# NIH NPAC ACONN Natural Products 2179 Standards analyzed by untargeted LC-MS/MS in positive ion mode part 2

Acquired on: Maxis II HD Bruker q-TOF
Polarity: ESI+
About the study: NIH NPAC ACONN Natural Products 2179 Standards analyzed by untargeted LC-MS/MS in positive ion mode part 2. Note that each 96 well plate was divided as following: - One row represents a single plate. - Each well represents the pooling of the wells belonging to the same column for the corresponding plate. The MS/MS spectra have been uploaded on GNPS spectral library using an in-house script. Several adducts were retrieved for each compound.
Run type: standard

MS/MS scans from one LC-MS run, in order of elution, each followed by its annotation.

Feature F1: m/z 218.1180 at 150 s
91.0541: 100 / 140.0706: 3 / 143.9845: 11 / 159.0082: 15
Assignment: The ion is C13H16NO2+. (p = 0.93)

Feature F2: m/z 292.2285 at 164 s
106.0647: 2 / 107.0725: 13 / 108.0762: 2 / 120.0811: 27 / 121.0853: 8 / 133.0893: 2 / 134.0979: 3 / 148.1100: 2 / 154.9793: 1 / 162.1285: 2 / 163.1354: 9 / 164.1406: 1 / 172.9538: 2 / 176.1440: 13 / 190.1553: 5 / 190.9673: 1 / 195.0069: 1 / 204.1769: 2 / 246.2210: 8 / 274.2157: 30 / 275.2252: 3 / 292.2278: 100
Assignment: Ion C18H30NO2+, likely [M+H]+ of C18H29NO2; structure open. (p = 0.95)

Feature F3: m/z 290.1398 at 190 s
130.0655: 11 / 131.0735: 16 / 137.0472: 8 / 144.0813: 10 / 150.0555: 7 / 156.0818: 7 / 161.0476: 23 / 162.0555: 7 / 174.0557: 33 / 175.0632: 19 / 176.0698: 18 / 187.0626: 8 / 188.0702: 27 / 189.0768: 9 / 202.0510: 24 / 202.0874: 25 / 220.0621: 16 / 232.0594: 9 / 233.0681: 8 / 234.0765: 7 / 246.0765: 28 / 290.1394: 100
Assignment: The ion is C16H20NO4+. (p = 0.90)

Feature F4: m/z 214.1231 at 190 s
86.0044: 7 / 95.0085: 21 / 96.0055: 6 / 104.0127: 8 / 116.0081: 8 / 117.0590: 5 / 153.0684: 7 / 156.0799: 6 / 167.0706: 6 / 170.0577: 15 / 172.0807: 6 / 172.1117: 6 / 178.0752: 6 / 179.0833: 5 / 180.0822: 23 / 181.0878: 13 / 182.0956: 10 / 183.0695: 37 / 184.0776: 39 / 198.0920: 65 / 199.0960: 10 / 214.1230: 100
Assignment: The ion is C14H16NO+. (p = 0.95)

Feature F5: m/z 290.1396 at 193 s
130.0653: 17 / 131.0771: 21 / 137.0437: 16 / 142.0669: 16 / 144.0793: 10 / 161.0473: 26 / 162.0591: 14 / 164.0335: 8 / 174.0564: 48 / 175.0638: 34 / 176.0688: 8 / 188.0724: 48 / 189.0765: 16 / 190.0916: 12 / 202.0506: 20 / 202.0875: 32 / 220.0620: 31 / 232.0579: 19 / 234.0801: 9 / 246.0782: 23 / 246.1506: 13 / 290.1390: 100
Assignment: The ion is C16H20NO4+. (p = 0.90)

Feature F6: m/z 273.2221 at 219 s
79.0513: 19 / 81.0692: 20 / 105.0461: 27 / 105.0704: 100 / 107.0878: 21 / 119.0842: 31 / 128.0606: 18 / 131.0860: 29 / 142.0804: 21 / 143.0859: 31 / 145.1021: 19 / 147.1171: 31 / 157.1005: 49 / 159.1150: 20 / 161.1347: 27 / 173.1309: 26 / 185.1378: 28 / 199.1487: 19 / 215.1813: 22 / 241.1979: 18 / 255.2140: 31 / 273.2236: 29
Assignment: The ion is C19H29O+. (p = 1.00)
